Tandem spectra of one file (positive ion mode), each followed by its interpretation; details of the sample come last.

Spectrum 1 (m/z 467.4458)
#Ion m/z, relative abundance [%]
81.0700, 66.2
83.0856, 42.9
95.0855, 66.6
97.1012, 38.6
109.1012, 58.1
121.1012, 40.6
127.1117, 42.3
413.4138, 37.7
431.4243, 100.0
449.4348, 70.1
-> Ion C30H59O3+, likely [M+H]+ of C30H58O3; structure open. Likely class: Fatty Acyls. Estimated probability 0.78. RT 592 s.
Assigned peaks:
  81.0700: C6H9+
  83.0856: C6H11+
  95.0855: C7H11+
  97.1012: C7H13+
  109.1012: C8H13+
  121.1012: C9H13+
  127.1117: C8H15O+
  413.4138: C30H53+
  431.4243: C30H55O+
  449.4348: C30H57O2+

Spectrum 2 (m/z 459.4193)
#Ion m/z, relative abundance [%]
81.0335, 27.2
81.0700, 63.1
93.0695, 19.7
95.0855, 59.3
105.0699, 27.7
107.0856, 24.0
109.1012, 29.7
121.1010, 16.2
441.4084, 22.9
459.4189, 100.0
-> Ion formula C31H55O2+; adduct and structure open. Estimated probability 0.98. RT 611 s.
Assigned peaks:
  81.0335: C5H5O+
  81.0700: C6H9+
  93.0695: C7H9+
  95.0855: C7H11+
  105.0699: C8H9+
  107.0856: C8H11+
  109.1012: C8H13+
  121.1010: C9H13+
  441.4084: C31H53O+
  459.4189: C31H55O2+ (precursor)

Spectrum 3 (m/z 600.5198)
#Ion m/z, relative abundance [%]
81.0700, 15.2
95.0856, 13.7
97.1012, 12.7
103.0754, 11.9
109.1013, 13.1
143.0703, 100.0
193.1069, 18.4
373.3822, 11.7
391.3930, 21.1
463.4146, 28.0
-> Ion C35H70NO6+, likely [M+NH4]+ of C35H66O6; structure open. Estimated probability 0.82. RT 653 s.
Assigned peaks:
  81.0700: C6H9+
  95.0856: C7H11+
  97.1012: C7H13+
  103.0754: C5H11O2+
  109.1013: C8H13+
  143.0703: C7H11O3+
  193.1069: C8H17O5+
  391.3930: C27H51O+

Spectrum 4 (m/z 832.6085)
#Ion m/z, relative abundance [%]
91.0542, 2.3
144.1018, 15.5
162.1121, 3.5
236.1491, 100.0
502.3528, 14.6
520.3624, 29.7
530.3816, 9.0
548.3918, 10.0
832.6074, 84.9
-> Level 3: DGTS 42:10 | C52H81NO7 | [M+H]+. RT 615 s.
Assigned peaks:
  144.1018: C7H14NO2+
  236.1491: C10H22NO5+
  502.3528: C30H48NO5+
  520.3624: C30H50NO6+
  530.3816: C32H52NO5+
  548.3918: C32H54NO6+
  832.6074: C52H82NO7+ (precursor)

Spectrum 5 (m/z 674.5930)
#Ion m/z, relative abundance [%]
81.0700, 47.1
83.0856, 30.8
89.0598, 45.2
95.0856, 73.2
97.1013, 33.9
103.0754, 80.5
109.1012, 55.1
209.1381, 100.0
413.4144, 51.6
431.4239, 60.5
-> Ion C39H80NO7+, likely [M+NH4]+ of C39H76O7; structure open. Estimated probability 0.96. RT 651 s.
Assigned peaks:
  81.0700: C6H9+
  83.0856: C6H11+
  95.0856: C7H11+
  97.1013: C7H13+
  103.0754: C5H11O2+
  109.1012: C8H13+
  209.1381: C9H21O5+

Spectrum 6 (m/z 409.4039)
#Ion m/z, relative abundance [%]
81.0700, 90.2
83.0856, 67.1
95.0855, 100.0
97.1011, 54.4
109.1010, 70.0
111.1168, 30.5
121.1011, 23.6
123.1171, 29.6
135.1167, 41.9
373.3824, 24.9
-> Ion C27H53O2+, likely [M+H]+ of C27H52O2; structure open. Estimated probability 0.91. RT 620 s.
Assigned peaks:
  81.0700: C6H9+
  83.0856: C6H11+
  95.0855: C7H11+
  97.1011: C7H13+
  109.1010: C8H13+
  111.1168: C8H15+
  121.1011: C9H13+
  123.1171: C9H15+
  135.1167: C10H15+
  373.3824: C27H49+

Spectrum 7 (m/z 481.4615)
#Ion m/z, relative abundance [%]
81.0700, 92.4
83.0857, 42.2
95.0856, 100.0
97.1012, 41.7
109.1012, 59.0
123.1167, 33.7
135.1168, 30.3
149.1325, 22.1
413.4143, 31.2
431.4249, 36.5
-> Ion formula C31H61O3+; adduct and structure open. Estimated probability 0.99. RT 656 s.
Assigned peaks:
  81.0700: C6H9+
  83.0857: C6H11+
  95.0856: C7H11+
  97.1012: C7H13+
  109.1012: C8H13+
  123.1167: C9H15+
  135.1168: C10H15+
  149.1325: C11H17+
  413.4143: C30H53+
  431.4249: C30H55O+
Chance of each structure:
  19,27-dimethyl-28-oxononacosanoic acid, CC(=O)C(C)CCCCCCCC(C)CCCCCCCCCCCCCCCCCC(=O)O as [M+H]+: 0.06
  cyclohentriacontane-1,1,2,2-tetrol, OC1(O)CCCCCCCCCCCCCCCCCCCCCCCCCCCCCC1(O)O as [M+H-H2O]+: 0.04
  not listed: 0.90

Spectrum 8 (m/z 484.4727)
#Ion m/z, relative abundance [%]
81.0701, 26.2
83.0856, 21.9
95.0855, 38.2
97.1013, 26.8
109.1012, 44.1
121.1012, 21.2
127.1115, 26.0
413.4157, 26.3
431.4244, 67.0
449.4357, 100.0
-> Ion C30H62NO3+, likely [M+NH4]+ of C30H58O3; structure open. Likely class: Fatty Acyls. Estimated probability 0.98. RT 593 s.
Assigned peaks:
  81.0701: C6H9+
  83.0856: C6H11+
  95.0855: C7H11+
  97.1013: C7H13+
  109.1012: C8H13+
  121.1012: C9H13+
  127.1115: C8H15O+
  413.4157: C30H53+
  431.4244: C30H55O+
  449.4357: C30H57O2+

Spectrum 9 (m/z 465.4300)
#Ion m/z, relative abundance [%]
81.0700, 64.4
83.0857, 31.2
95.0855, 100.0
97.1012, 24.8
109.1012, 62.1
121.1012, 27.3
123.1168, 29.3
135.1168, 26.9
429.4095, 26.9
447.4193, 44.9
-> Ion formula C30H57O3+; adduct and structure open. Likely class: Fatty Acyls. Estimated probability 0.97. RT 609 s.
Assigned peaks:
  81.0700: C6H9+
  83.0857: C6H11+
  95.0855: C7H11+
  97.1012: C7H13+
  109.1012: C8H13+
  121.1012: C9H13+
  123.1168: C9H15+
  135.1168: C10H15+
  429.4095: C30H53O+
  447.4193: C30H55O2+

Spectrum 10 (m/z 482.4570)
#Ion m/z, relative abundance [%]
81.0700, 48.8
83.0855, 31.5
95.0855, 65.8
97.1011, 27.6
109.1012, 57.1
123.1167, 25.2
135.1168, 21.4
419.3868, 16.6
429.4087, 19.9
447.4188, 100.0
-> Ion C30H60NO3+, likely [M+NH4]+ of C30H56O3; structure open. Estimated probability 0.92. RT 606 s.
Assigned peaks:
  81.0700: C6H9+
  83.0855: C6H11+
  95.0855: C7H11+
  97.1011: C7H13+
  109.1012: C8H13+
  123.1167: C9H15+
  135.1168: C10H15+
  419.3868: C28H51O2+
  429.4087: C30H53O+
  447.4188: C30H55O2+

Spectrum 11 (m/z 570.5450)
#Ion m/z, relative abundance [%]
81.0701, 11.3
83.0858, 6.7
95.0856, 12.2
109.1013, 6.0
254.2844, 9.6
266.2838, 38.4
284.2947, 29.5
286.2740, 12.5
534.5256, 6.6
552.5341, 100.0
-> [M+H]+ of Cer 35:0;O3, C35H71NO4. Estimated probability 0.94. RT 686 s.
Assigned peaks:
  81.0701: C6H9+
  83.0858: C6H11+
  95.0856: C7H11+
  109.1013: C8H13+
  254.2844: C17H36N+
  266.2838: C18H36N+
  284.2947: C18H38NO+
  286.2740: C17H36NO2+
  534.5256: C35H68NO2+
  552.5341: C35H70NO3+

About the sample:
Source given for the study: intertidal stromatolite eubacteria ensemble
Acquired on: Q Exactive
Preparation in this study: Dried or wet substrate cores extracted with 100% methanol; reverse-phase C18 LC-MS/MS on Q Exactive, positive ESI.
This injection: setting: Middle of pool; time: day 1; core depth: bottom; extract: methanol (100%); material: stromatolite substrate core; method: C18 reverse phase, positive ESI, Q Exactive
Project: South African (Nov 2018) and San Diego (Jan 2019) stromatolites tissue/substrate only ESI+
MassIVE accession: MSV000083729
